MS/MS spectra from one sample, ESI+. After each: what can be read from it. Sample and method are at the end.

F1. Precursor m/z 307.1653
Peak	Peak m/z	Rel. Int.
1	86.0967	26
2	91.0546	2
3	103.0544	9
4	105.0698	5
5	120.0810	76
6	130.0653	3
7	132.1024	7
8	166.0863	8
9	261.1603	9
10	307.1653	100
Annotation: C16H23N2O4+; most likely C16H22N2O4 as [M+H]+. No structure assigned. Retention 337 s.
Peak assignments: 307.1653 C16H23N2O4+ precursor; 261.1603 C15H21N2O2+ (loss of CH2O2); 166.0863 C9H12NO2+ (loss of C7H11NO2); 132.1024 C6H14NO2+ (loss of C10H9NO2); 120.0810 C8H10N+ (loss of C8H13NO4); 105.0698 C8H9+; 103.0544 C8H7+; 86.0967 C5H12N+

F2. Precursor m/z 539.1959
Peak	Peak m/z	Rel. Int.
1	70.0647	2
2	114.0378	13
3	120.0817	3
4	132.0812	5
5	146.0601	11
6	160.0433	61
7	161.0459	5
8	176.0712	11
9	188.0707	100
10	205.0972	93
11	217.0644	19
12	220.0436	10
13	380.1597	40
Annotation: C27H31N4O6S+; most likely C27H30N4O6S as [M+H]+. No structure assigned. Retention 464 s.
Possible structures for C27H30N4O6S [M+H]+ (probability): CC1(C)SC(C(NC(=O)Cc2ccccc2)C(=O)NC(Cc2c[nH]c3ccccc23)C(=O)O)NC1C(=O)O (in silico), p=0.22; none of these, p=0.78
Peak assignments: 380.1597 C21H22N3O4+ (loss of C6H9NO2S); 220.0436 C11H10NO2S+; 205.0972 C11H13N2O2+; 188.0707 C11H10NO2+; 176.0712 C10H10NO2+; 160.0433 C6H10NO2S+; 146.0601 C9H8NO+; 132.0812 C9H10N+; 114.0378 C5H8NS+

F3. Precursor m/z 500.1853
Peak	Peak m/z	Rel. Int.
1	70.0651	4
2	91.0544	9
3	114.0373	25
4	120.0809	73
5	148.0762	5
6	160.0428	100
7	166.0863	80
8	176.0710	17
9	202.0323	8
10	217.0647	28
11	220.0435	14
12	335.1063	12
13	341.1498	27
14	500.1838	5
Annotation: C25H30N3O6S+; most likely C25H29N3O6S as [M+H]+. No structure assigned. Retention 454 s.
Possible structures for C25H29N3O6S [M+H]+ (probability): CC1(C)SC(C(NC(=O)Cc2ccccc2)C(=O)NC(Cc2ccccc2)C(=O)O)NC1C(=O)O (in silico), p=0.23; none of these, p=0.77
Peak assignments: 500.1838 C25H30N3O6S+ precursor; 341.1498 C19H21N2O4+ (loss of C6H9NO2S); 220.0435 C11H10NO2S+; 202.0323 C11H8NOS+; 176.0710 C10H10NO2+; 166.0863 C9H12NO2+; 160.0428 C6H10NO2S+; 148.0762 C9H10NO+; 120.0809 C8H10N+; 114.0373 C5H8NS+; 91.0544 C7H7+

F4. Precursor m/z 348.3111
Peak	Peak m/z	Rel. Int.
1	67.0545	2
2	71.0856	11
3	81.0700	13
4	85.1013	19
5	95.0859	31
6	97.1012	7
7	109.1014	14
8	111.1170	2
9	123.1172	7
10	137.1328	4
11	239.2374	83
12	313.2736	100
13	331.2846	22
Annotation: MG 16:0, C19H38O4, [M+NH4]+ (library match). Branching and the place of the chain on the backbone are not determined. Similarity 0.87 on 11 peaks. Retention 880 s.
Peak assignments: 331.2846 C19H39O4+ (loss of NH3); 313.2736 C19H37O3+ (loss of H2O + NH3); 239.2374 C16H31O+ (loss of C3H11NO3); 137.1328 C10H17+; 123.1172 C9H15+; 109.1014 C8H13+; 97.1012 C7H13+; 95.0859 C7H11+; 85.1013 C6H13+; 81.0700 C6H9+; 71.0856 C5H11+

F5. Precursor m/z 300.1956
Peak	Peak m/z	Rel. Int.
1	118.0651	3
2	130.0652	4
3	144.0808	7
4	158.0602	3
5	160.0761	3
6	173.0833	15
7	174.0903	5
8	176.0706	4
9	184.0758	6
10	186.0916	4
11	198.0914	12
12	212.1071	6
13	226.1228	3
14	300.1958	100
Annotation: [M+H]+ of C19H25NO2; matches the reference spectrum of CCCCCCC=CCc1c(C)c(O)c2ccccc2[n+]1[O-]. Retention 652 s.
Peak assignments: 300.1958 C19H26NO2+ precursor; 226.1228 C15H16NO+ (loss of C4H10O); 212.1071 C14H14NO+ (loss of C5H12O); 198.0914 C13H12NO+ (loss of C6H14O); 186.0916 C12H12NO+ (loss of C7H14O); 184.0758 C12H10NO+ (loss of C7H16O); 176.0706 C10H10NO2+ (piece *c1c(C)c(O)c2ccccc2[n+]1[O-]); 173.0833 C11H11NO+•; 160.0761 C10H10NO+ (loss of C9H16O); 158.0602 C10H8NO+ (loss of C9H18O); 144.0808 C10H10N+ (loss of C9H16O2); 130.0652 C9H8N+ (loss of C10H18O2); 118.0651 C8H8N+ (loss of C11H18O2)

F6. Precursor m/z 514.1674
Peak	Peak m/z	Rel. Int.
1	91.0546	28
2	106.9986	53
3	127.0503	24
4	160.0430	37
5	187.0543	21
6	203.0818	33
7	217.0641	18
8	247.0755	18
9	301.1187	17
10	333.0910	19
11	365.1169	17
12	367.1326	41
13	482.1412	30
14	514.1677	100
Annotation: C22H32N3O7S2+; most likely C22H31N3O7S2 as [M+H]+. No structure assigned. Class: Carboxylic acids and derivatives. Retention 320 s.
Peak assignments: 514.1677 C22H32N3O7S2+ precursor; 482.1412 C21H28N3O6S2+ (loss of CH4O); 367.1326 C17H23N2O5S+ (loss of C5H9NO2S); 365.1169 C17H21N2O5S+ (loss of C5H11NO2S); 333.0910 C16H17N2O4S+ (loss of C6H15NO3S); 301.1187 C16H17N2O4+; 203.0818 C11H11N2O2+; 160.0430 C6H10NO2S+; 127.0503 C5H7N2O2+; 91.0546 C7H7+

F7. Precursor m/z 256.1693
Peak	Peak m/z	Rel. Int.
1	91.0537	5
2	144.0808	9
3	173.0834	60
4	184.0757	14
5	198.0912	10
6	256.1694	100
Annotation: Composition C17H22NO+; not identified further. Retention 557 s.
Peak assignments: 256.1694 C17H22NO+ precursor; 198.0912 C13H12NO+ (loss of C4H10); 184.0757 C12H10NO+ (loss of C5H12); 173.0834 C11H11NO+•; 144.0808 C10H10N+ (loss of C7H12O); 91.0537 C7H7+ (loss of C10H15NO)

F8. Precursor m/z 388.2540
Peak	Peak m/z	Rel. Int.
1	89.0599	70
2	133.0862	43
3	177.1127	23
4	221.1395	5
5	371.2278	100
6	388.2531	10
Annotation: Best structure, with high confidence: Octaethylene glycol, OCCOCCOCCOCCOCCOCCOCCOCCO (C16H34O9, [M+NH4]+). Retention 236 s.
Possible structures for C16H34O9 [M+NH4]+ (probability): Octaethylene glycol, OCCOCCOCCOCCOCCOCCOCCOCCO, p=0.92; none of these, p=0.08
Peak assignments: 388.2531 C16H38NO9+ precursor; 371.2278 C16H35O9+ (loss of NH3); 177.1127 C8H17O4+ (piece *CCOCCOCCOCCO); 133.0862 C6H13O3+ (piece *CCOCCOCCO); 89.0599 C4H9O2+ (piece *CCOCCO)

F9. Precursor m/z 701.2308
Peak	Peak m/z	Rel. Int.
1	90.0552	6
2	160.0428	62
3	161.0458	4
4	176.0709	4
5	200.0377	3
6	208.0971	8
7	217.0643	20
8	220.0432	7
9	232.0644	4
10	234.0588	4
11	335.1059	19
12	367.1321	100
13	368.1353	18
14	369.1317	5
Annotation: The ion is best explained as C22H46N4O17PS+. Retention 405 s.
Peak assignments: 220.0432 C11H10NO2S+; 208.0971 C11H14NO3+; 160.0428 C6H10NO2S+; 90.0552 C3H8NO2+

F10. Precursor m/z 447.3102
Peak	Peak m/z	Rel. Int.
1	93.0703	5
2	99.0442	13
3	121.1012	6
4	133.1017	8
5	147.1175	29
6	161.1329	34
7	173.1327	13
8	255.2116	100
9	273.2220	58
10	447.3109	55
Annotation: Composition C27H43O5+; not identified further. Retention 731 s.
Peak assignments: 447.3109 C27H43O5+ precursor; 273.2220 C19H29O+ (loss of C8H14O4); 255.2116 C19H27+ (loss of C8H16O5); 173.1327 C13H17+; 161.1329 C12H17+; 147.1175 C11H15+; 133.1017 C10H13+; 121.1012 C9H13+; 99.0442 C5H7O2+; 93.0703 C7H9+

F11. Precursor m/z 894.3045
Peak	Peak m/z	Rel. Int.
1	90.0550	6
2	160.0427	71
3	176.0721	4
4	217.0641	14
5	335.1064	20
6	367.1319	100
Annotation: No annotation. Retention 374 s.

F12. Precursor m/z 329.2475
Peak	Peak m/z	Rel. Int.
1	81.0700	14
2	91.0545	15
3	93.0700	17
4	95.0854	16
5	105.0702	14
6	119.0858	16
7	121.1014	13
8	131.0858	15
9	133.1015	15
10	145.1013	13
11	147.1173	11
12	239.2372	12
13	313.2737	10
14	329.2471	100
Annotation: Composition C22H33O2+; not identified further. Retention 885 s.
Peak assignments: 329.2471 C22H33O2+ precursor; 147.1173 C11H15+ (loss of C11H18O2); 145.1013 C11H13+ (loss of C11H20O2); 133.1015 C10H13+ (loss of C12H20O2); 131.0858 C10H11+ (loss of C12H22O2); 121.1014 C9H13+; 119.0858 C9H11+; 105.0702 C8H9+; 95.0854 C7H11+; 93.0700 C7H9+; 91.0545 C7H7+; 81.0700 C6H9+

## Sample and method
Organism: Mus musculus
Acquired on: impact II
Preparation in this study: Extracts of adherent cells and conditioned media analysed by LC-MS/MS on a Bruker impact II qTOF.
Treatment: exposed to B. thailandensis
Dose: MOI 200
Strain: RAW264.7
Time: 0 h post exposure
Material: conditioned medium
Title: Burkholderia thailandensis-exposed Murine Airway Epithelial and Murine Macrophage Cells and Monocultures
